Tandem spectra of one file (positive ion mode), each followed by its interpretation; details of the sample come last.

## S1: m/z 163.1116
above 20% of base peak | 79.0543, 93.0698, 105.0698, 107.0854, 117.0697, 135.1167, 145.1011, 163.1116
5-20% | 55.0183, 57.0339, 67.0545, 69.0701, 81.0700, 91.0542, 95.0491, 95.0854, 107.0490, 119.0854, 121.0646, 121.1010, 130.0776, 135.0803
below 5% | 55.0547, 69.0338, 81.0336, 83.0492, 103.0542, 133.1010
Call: Level 3: related to the [M+H-2H2O]+ ion of Dihydrojasmonic Acid, CCCCCC1C(=O)CCC1CC(=O)O, with -CH2 (-14.0157 Da). Ion formula C11H15O+. The formula is firmer than the structure. Observed at 3.9 min.
Peak assignments: 163.1116: C11H15O+ (precursor) | 145.1011: C11H13+ loss of H2O | 135.1167: C10H15+ loss of CO | 135.0803: C9H11O+ loss of C2H4 | 133.1010: C10H13+ loss of CH2O | 130.0776: C10H10+• | 121.1010: C9H13+ loss of C2H2O | 121.0646: C8H9O+ loss of C3H6 | 119.0854: C9H11+ loss of C2H4O | 117.0697: C9H9+ loss of C2H6O | 107.0854: C8H11+ loss of C3H4O | 107.0490: C7H7O+ loss of C4H8 | 105.0698: C8H9+ loss of C3H6O | 103.0542: C8H7+ loss of C3H8O | 95.0854: C7H11+ loss of C4H4O | 95.0491: C6H7O+ loss of C5H8 | 93.0698: C7H9+ loss of C4H6O | 91.0542: C7H7+ loss of C4H8O | 83.0492: C5H7O+ loss of C6H8 | 81.0700: C6H9+ loss of C5H6O | 81.0336: C5H5O+ loss of C6H10 | 79.0543: C6H7+ loss of C5H8O | 69.0701: C5H9+ loss of C6H6O | 69.0338: C4H5O+ loss of C7H10 | 67.0545: C5H7+ loss of C6H8O | 57.0339: C3H5O+ | 55.0547: C4H7+ | 55.0183: C3H3O+

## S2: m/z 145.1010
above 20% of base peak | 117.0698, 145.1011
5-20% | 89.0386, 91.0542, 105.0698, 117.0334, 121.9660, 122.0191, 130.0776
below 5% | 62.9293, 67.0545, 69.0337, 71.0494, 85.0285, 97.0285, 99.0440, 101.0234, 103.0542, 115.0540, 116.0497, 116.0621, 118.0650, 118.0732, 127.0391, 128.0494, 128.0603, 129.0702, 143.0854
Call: The ion is C11H13+. (p = 1.00). Observed at 3.9 min.
Peak assignments: 145.1011: C11H13+ (precursor) | 130.0776: C10H10+• | 129.0702: C10H9+ loss of CH4 | 117.0698: C9H9+ loss of C2H4 | 115.0540: C9H7+ loss of C2H6 | 105.0698: C8H9+ loss of C3H4 | 103.0542: C8H7+ loss of C3H6 | 91.0542: C7H7+ loss of C4H6 | 89.0386: C7H5+ loss of C4H8

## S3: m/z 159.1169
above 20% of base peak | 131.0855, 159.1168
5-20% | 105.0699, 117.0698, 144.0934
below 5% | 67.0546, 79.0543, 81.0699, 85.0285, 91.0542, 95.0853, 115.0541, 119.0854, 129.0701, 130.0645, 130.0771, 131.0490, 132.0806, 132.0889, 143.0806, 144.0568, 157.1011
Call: The ion is C12H15+. Possibly formed in the source. (p = 1.00). Observed at 4.1 min.
Peak assignments: 159.1168: C12H15+ (precursor) | 144.0934: C11H12+• | 131.0855: C10H11+ loss of C2H4 | 129.0701: C10H9+ loss of C2H6 | 119.0854: C9H11+ loss of C3H4 | 117.0698: C9H9+ loss of C3H6 | 115.0541: C9H7+ loss of C3H8 | 105.0699: C8H9+ loss of C4H6 | 91.0542: C7H7+ loss of C5H8 | 81.0699: C6H9+ loss of C6H6 | 79.0543: C6H7+ loss of C6H8 | 67.0546: C5H7+ loss of C7H8

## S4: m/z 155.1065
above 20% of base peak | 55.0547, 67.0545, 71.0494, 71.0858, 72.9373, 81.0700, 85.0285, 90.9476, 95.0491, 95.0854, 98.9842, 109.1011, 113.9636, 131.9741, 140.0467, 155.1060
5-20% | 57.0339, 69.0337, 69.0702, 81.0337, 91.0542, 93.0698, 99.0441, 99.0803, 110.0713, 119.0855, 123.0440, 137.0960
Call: The ion is C9H15O2+. (p = 1.00). Observed at 3.8 min.
Possible structures (probability): 5-pentyl-3H-furan-2-one, CCCCCC1=CCC(=O)O1 as [M+H]+, p=0.10 | 4-oxononanoic acid, CCCCCC(=O)CCC(=O)O as [M+H-H2O]+, p=0.06 | something else, p=0.84
Peak assignments: 155.1060: C9H15O2+ (precursor) | 137.0960: C9H13O+ loss of H2O | 119.0855: C9H11+ loss of 2 H2O | 109.1011: C8H13+ loss of CH2O2 | 99.0803: C6H11O+ loss of C3H4O | 99.0441: C5H7O2+ loss of C4H8 | 95.0854: C7H11+ loss of C2H4O2 | 95.0491: C6H7O+ loss of C3H8O | 93.0698: C7H9+ loss of C2H6O2 | 91.0542: C7H7+ loss of C2H8O2 | 85.0285: C4H5O2+ loss of C5H10 | 81.0700: C6H9+ loss of C3H6O2 | 81.0337: C5H5O+ loss of C4H10O | 71.0858: C5H11+ loss of C4H4O2 | 71.0494: C4H7O+ loss of C5H8O | 69.0702: C5H9+ loss of C4H6O2 | 69.0337: C4H5O+ loss of C5H10O | 67.0545: C5H7+ loss of C4H8O2 | 57.0339: C3H5O+ loss of C6H10O | 55.0547: C4H7+

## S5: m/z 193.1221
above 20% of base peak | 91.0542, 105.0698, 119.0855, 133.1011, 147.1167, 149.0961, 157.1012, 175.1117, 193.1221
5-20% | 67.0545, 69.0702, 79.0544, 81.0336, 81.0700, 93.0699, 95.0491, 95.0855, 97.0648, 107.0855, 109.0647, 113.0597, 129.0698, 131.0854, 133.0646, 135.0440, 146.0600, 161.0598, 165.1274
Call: The ion is C12H17O2+. (p = 1.00). Observed at 4.1 min.
Peak assignments: 193.1221: C12H17O2+ (precursor) | 175.1117: C12H15O+ loss of H2O | 165.1274: C11H17O+ loss of CO | 157.1012: C12H13+ loss of 2 H2O | 149.0961: C10H13O+ loss of C2H4O | 147.1167: C11H15+ loss of CH2O2 | 135.0440: C8H7O2+ loss of C4H10 | 133.1011: C10H13+ loss of C2H4O2 | 133.0646: C9H9O+ loss of C3H8O | 131.0854: C10H11+ loss of C2H6O2 | 129.0698: C10H9+ loss of C2H8O2 | 119.0855: C9H11+ loss of C3H6O2 | 113.0597: C6H9O2+ loss of C6H8 | 109.0647: C7H9O+ loss of C5H8O | 107.0855: C8H11+ loss of C4H6O2 | 105.0698: C8H9+ loss of C4H8O2 | 97.0648: C6H9O+ loss of C6H8O | 95.0855: C7H11+ loss of C5H6O2 | 95.0491: C6H7O+ loss of C6H10O | 93.0699: C7H9+ | 91.0542: C7H7+ | 81.0700: C6H9+ | 81.0336: C5H5O+ | 79.0544: C6H7+ | 69.0702: C5H9+ | 67.0545: C5H7+

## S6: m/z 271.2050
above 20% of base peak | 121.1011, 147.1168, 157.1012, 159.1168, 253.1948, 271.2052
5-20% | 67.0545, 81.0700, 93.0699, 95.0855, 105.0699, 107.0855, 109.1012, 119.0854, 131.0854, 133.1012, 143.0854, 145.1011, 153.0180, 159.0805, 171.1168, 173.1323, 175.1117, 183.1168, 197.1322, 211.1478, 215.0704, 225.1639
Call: The ion is C19H27O+. (p = 1.00). Observed at 4.1 min.
Peak assignments: 271.2052: C19H27O+ (precursor) | 253.1948: C19H25+ loss of H2O | 225.1639: C17H21+ loss of C2H6O | 211.1478: C16H19+ loss of C3H8O | 197.1322: C15H17+ loss of C4H10O | 183.1168: C14H15+ loss of C5H12O | 175.1117: C12H15O+ loss of C7H12 | 173.1323: C13H17+ loss of C6H10O | 171.1168: C13H15+ | 159.1168: C12H15+ | 159.0805: C11H11O+ | 157.1012: C12H13+ | 147.1168: C11H15+ | 145.1011: C11H13+ | 143.0854: C11H11+ | 133.1012: C10H13+ | 131.0854: C10H11+ | 121.1011: C9H13+ | 119.0854: C9H11+ | 109.1012: C8H13+ | 107.0855: C8H11+ | 105.0699: C8H9+ | 95.0855: C7H11+ | 93.0699: C7H9+ | 81.0700: C6H9+ | 67.0545: C5H7+

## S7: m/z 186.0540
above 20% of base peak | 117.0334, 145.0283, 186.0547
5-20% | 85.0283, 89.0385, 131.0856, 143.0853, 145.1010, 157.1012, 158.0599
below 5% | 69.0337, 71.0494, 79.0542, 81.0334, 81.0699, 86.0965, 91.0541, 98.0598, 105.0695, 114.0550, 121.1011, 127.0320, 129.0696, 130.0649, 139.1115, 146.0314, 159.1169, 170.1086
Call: The ion is C11H8NO2+. (p = 1.00). Observed at 3.8 min.
Peak assignments: 186.0547: C11H8NO2+ (precursor) | 158.0599: C10H8NO+ loss of CO | 145.0283: C9H5O2+ loss of C2H3N | 117.0334: C8H5O+ loss of C3H3NO | 89.0385: C7H5+ loss of C4H3NO2 | 81.0334: C5H5O+

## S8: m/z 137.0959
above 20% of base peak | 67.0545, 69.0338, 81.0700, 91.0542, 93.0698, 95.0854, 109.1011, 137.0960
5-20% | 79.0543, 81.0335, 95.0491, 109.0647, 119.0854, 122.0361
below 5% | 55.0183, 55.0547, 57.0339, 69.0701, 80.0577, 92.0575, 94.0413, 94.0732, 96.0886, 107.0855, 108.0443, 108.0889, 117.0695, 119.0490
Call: The ion is C9H13O+. (p = 1.00). Observed at 4.0 min.
Peak assignments: 137.0960: C9H13O+ (precursor) | 119.0854: C9H11+ loss of H2O | 109.1011: C8H13+ loss of CO | 109.0647: C7H9O+ loss of C2H4 | 107.0855: C8H11+ loss of CH2O | 95.0854: C7H11+ loss of C2H2O | 95.0491: C6H7O+ loss of C3H6 | 93.0698: C7H9+ loss of C2H4O | 91.0542: C7H7+ loss of C2H6O | 81.0700: C6H9+ loss of C3H4O | 81.0335: C5H5O+ loss of C4H8 | 79.0543: C6H7+ loss of C3H6O | 69.0701: C5H9+ loss of C4H4O | 69.0338: C4H5O+ loss of C5H8 | 67.0545: C5H7+ loss of C4H6O | 55.0547: C4H7+ loss of C5H6O | 55.0183: C3H3O+ loss of C6H10

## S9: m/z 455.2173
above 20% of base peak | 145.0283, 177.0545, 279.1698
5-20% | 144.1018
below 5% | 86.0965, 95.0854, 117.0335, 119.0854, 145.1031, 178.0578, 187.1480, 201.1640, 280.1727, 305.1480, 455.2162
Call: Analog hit: Diferuloyl putrescine | COc1cc(C=CC(=O)NCCCCNC(=O)C=Cc2ccc(O)c(OC)c2)ccc1O | [M+H]+ | delta +14.0157 | +CH2. Ion C25H31N2O6+, neutral C25H30N2O6. Suggests one more CH2 (methylated form or homolog). The link is tentative. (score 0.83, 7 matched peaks). Observed at 4.0 min.
Peak assignments: 455.2162: C25H31N2O6+ (precursor) | 279.1698: C15H23N2O3+ | 177.0545: C10H9O3+ | 145.0283: C9H5O2+ | 117.0335: C8H5O+

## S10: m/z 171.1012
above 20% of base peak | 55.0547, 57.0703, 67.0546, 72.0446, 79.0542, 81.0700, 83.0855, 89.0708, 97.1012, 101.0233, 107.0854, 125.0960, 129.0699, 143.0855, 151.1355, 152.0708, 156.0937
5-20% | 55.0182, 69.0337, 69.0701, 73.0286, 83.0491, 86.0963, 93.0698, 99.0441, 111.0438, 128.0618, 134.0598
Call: The ion is C9H15O3+. Class: Lactones. (p = 1.00). Observed at 4.0 min.
Peak assignments: 125.0960: C8H13O+ loss of CH2O2 | 111.0438: C6H7O2+ loss of C3H8O | 107.0854: C8H11+ loss of CH2O2 + H2O | 101.0233: C4H5O3+ loss of C5H10 | 99.0441: C5H7O2+ loss of C4H8O | 97.1012: C7H13+ loss of C2H2O3 | 93.0698: C7H9+ loss of C2H6O3 | 83.0855: C6H11+ loss of C3H4O3 | 83.0491: C5H7O+ loss of C4H8O2 | 81.0700: C6H9+ loss of C3H6O3 | 79.0542: C6H7+ loss of C3H8O3 | 73.0286: C3H5O2+ loss of C6H10O | 69.0701: C5H9+ | 69.0337: C4H5O+ | 67.0546: C5H7+ | 57.0703: C4H9+ | 55.0547: C4H7+ | 55.0182: C3H3O+

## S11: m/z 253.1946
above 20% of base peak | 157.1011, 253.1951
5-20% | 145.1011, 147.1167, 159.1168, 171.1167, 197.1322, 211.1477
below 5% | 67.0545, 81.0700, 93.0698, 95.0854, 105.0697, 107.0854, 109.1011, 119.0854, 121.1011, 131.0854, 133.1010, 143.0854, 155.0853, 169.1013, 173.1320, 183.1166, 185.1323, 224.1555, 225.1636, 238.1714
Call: The ion is C19H25+. (p = 1.00). Observed at 4.1 min.
Peak assignments: 253.1951: C19H25+ (precursor) | 225.1636: C17H21+ loss of C2H4 | 211.1477: C16H19+ loss of C3H6 | 197.1322: C15H17+ loss of C4H8 | 185.1323: C14H17+ loss of C5H8 | 183.1166: C14H15+ loss of C5H10 | 173.1320: C13H17+ loss of C6H8 | 171.1167: C13H15+ loss of C6H10 | 169.1013: C13H13+ loss of C6H12 | 159.1168: C12H15+ loss of C7H10 | 157.1011: C12H13+ loss of C7H12 | 155.0853: C12H11+ loss of C7H14 | 147.1167: C11H15+ | 145.1011: C11H13+ | 143.0854: C11H11+ | 133.1010: C10H13+ | 131.0854: C10H11+ | 121.1011: C9H13+ | 119.0854: C9H11+ | 109.1011: C8H13+ | 107.0854: C8H11+ | 105.0697: C8H9+ | 95.0854: C7H11+ | 93.0698: C7H9+ | 81.0700: C6H9+ | 67.0545: C5H7+

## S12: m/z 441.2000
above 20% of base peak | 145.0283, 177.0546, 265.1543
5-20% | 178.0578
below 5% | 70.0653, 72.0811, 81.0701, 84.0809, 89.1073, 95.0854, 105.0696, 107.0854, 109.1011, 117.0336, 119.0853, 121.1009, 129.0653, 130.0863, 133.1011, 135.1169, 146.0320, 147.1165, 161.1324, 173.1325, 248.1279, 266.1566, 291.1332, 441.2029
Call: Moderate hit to Diferuloyl putrescine, c1c(C=CC(=O)NCCCCNC(=O)C=Cc2ccc(O)c(OC)c2)ccc(O)c1OC; C24H28N2O6 as [M+H]+. The formula is firmer than the structure. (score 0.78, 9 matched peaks). Observed at 4.1 min.
Peak assignments: 441.2029: C24H29N2O6+ (precursor) | 291.1332: C15H19N2O4+ | 265.1543: C14H21N2O3+ | 248.1279: C14H18NO3+ | 177.0546: C10H9O3+ | 145.0283: C9H5O2+ | 117.0336: C8H5O+

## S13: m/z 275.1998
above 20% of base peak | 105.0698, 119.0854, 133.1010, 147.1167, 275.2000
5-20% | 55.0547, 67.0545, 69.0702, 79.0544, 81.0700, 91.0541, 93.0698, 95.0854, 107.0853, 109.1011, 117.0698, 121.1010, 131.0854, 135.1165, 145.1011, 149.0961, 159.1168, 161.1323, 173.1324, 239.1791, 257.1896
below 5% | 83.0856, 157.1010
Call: The ion is C18H27O2+. Class: Fatty Acyls. (p = 1.00). Observed at 4.1 min.
Peak assignments: 275.2000: C18H27O2+ (precursor) | 257.1896: C18H25O+ loss of H2O | 239.1791: C18H23+ loss of 2 H2O | 173.1324: C13H17+ | 161.1323: C12H17+ | 159.1168: C12H15+ | 157.1010: C12H13+ | 149.0961: C10H13O+ | 147.1167: C11H15+ | 145.1011: C11H13+ | 135.1165: C10H15+ | 133.1010: C10H13+ | 131.0854: C10H11+ | 121.1010: C9H13+ | 119.0854: C9H11+ | 117.0698: C9H9+ | 109.1011: C8H13+ | 107.0853: C8H11+ | 105.0698: C8H9+ | 95.0854: C7H11+ | 93.0698: C7H9+ | 91.0541: C7H7+ | 83.0856: C6H11+ | 81.0700: C6H9+ | 79.0544: C6H7+ | 69.0702: C5H9+ | 67.0545: C5H7+ | 55.0547: C4H7+

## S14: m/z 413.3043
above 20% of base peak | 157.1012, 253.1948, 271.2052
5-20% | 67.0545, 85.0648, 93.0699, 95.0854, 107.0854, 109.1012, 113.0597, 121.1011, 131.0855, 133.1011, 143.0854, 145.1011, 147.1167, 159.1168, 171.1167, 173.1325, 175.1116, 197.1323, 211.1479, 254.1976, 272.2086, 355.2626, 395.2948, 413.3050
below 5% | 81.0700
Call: The ion is C27H41O3+. (p = 0.99). Observed at 4.0 min.
Peak assignments: 413.3050: C27H41O3+ (precursor) | 395.2948: C27H39O2+ loss of H2O | 355.2626: C24H35O2+ loss of C3H6O | 271.2052: C19H27O+ | 253.1948: C19H25+ | 211.1479: C16H19+ | 197.1323: C15H17+ | 175.1116: C12H15O+ | 173.1325: C13H17+ | 171.1167: C13H15+ | 159.1168: C12H15+ | 157.1012: C12H13+ | 147.1167: C11H15+ | 145.1011: C11H13+ | 143.0854: C11H11+ | 133.1011: C10H13+ | 131.0855: C10H11+ | 121.1011: C9H13+ | 113.0597: C6H9O2+ | 109.1012: C8H13+ | 107.0854: C8H11+ | 95.0854: C7H11+ | 93.0699: C7H9+ | 85.0648: C5H9O+ | 81.0700: C6H9+ | 67.0545: C5H7+

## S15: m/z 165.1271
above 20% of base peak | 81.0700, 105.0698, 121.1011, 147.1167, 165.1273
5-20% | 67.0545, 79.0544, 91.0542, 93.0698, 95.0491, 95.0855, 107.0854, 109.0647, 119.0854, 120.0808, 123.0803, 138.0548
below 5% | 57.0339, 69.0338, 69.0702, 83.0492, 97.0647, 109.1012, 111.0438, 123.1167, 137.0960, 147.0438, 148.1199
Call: Level 4: C11H17O+. Observed at 4.0 min.
Peak assignments: 165.1273: C11H17O+ (precursor) | 147.1167: C11H15+ loss of H2O | 137.0960: C9H13O+ loss of C2H4 | 123.1167: C9H15+ loss of C2H2O | 123.0803: C8H11O+ loss of C3H6 | 121.1011: C9H13+ loss of C2H4O | 119.0854: C9H11+ loss of C2H6O | 109.1012: C8H13+ loss of C3H4O | 109.0647: C7H9O+ loss of C4H8 | 107.0854: C8H11+ loss of C3H6O | 105.0698: C8H9+ loss of C3H8O | 97.0647: C6H9O+ loss of C5H8 | 95.0855: C7H11+ loss of C4H6O | 95.0491: C6H7O+ loss of C5H10 | 93.0698: C7H9+ loss of C4H8O | 91.0542: C7H7+ loss of C4H10O | 83.0492: C5H7O+ loss of C6H10 | 81.0700: C6H9+ loss of C5H8O | 79.0544: C6H7+ loss of C5H10O | 69.0702: C5H9+ loss of C6H8O | 69.0338: C4H5O+ loss of C7H12 | 67.0545: C5H7+ loss of C6H10O | 57.0339: C3H5O+

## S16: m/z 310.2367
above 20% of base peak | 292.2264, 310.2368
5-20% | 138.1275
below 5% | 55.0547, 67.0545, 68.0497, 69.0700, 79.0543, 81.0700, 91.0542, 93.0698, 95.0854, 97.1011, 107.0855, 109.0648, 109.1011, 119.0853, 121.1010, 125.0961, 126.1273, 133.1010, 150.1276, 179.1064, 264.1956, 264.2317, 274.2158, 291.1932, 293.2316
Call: The ion is C18H32NO3+. (p = 0.99). Observed at 3.8 min.
Peak assignments: 310.2368: C18H32NO3+ (precursor) | 292.2264: C18H30NO2+ loss of H2O | 150.1276: C10H16N+ | 138.1275: C9H16N+ | 109.1011: C8H13+ | 81.0700: C6H9+ | 68.0497: C4H6N+ | 67.0545: C5H7+

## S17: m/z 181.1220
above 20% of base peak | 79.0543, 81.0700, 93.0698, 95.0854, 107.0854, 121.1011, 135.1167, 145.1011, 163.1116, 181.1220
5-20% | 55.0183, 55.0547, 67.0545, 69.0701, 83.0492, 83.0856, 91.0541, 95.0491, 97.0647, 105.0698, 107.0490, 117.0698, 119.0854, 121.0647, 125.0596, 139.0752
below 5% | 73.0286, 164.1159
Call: [M+H]+ of Dihydroactinidiolide (C11H16O2); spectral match. O=C1C=C2C(C)(C)CCCC2(C)O1. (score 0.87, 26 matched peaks). Observed at 3.9 min.
Peak assignments: 181.1220: C11H17O2+ (precursor) | 163.1116: C11H15O+ loss of H2O | 145.1011: C11H13+ loss of 2 H2O | 139.0752: C8H11O2+ loss of C3H6 | 135.1167: C10H15+ loss of CH2O2 | 125.0596: C7H9O2+ loss of C4H8 | 121.1011: C9H13+ loss of C2H4O2 | 121.0647: C8H9O+ loss of C3H8O | 119.0854: C9H11+ loss of C2H6O2 | 107.0854: C8H11+ loss of C3H6O2 | 107.0490: C7H7O+ loss of C4H10O | 105.0698: C8H9+ loss of C3H8O2 | 97.0647: C6H9O+ loss of C5H8O | 95.0854: C7H11+ loss of C4H6O2 | 95.0491: C6H7O+ loss of C5H10O | 93.0698: C7H9+ loss of C4H8O2 | 91.0541: C7H7+ loss of C4H10O2 | 81.0700: C6H9+ | 79.0543: C6H7+ | 69.0701: C5H9+ | 67.0545: C5H7+ | 55.0547: C4H7+ | 55.0183: C3H3O+

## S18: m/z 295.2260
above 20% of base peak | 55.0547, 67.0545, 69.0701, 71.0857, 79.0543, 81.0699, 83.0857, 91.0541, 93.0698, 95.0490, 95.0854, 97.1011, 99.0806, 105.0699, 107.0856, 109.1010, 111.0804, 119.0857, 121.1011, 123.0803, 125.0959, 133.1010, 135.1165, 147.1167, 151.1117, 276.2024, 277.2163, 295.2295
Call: FA 18:3;O, C18H30O3, [M+H]+ (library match). Compound class: fatty acid. Observed at 4.0 min.
Peak assignments: 295.2295: C18H31O3+ (precursor) | 277.2163: C18H29O2+ loss of H2O | 151.1117: C10H15O+ | 147.1167: C11H15+ | 135.1165: C10H15+ | 133.1010: C10H13+ | 125.0959: C8H13O+ | 123.0803: C8H11O+ | 121.1011: C9H13+ | 119.0857: C9H11+ | 109.1010: C8H13+ | 107.0856: C8H11+ | 105.0699: C8H9+ | 99.0806: C6H11O+ | 97.1011: C7H13+ | 95.0854: C7H11+ | 95.0490: C6H7O+ | 93.0698: C7H9+ | 91.0541: C7H7+ | 83.0857: C6H11+ | 81.0699: C6H9+ | 79.0543: C6H7+ | 71.0857: C5H11+ | 69.0701: C5H9+ | 67.0545: C5H7+ | 55.0547: C4H7+

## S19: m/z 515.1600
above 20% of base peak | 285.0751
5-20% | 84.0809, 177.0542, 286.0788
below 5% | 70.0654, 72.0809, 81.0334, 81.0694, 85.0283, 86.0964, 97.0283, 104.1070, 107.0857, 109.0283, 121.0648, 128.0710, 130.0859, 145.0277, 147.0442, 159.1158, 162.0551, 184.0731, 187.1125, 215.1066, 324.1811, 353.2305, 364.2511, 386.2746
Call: Unassigned. Observed at 3.8 min.

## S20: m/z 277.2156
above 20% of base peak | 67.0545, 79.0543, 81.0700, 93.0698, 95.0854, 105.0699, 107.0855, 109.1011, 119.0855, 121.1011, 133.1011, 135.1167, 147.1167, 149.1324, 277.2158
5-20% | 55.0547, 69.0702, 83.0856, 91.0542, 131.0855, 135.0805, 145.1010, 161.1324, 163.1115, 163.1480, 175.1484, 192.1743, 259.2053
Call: The ion is C18H29O2+. (p = 1.00). Observed at 4.1 min.
Peak assignments: 277.2158: C18H29O2+ (precursor) | 259.2053: C18H27O+ loss of H2O | 175.1484: C13H19+ | 163.1480: C12H19+ | 163.1115: C11H15O+ | 161.1324: C12H17+ | 149.1324: C11H17+ | 147.1167: C11H15+ | 145.1010: C11H13+ | 135.1167: C10H15+ | 135.0805: C9H11O+ | 133.1011: C10H13+ | 131.0855: C10H11+ | 121.1011: C9H13+ | 119.0855: C9H11+ | 109.1011: C8H13+ | 107.0855: C8H11+ | 105.0699: C8H9+ | 95.0854: C7H11+ | 93.0698: C7H9+ | 91.0542: C7H7+ | 83.0856: C6H11+ | 81.0700: C6H9+ | 79.0543: C6H7+ | 69.0702: C5H9+ | 67.0545: C5H7+ | 55.0547: C4H7+

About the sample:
Source given for the study: C57BL/6N
Acquired on: Q Exactive
Preparation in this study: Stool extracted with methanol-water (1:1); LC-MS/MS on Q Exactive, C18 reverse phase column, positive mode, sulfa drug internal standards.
Material: control food
Latitude and longitude as deposited: 42.06 N, 87.67 W
Time: post stress
Extract: methanol-water (1:1)
Method: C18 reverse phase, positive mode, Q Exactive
Title: ONR Primary - Stool
Tags: sleep, GNPS, ONR, Stool, Metabolomics
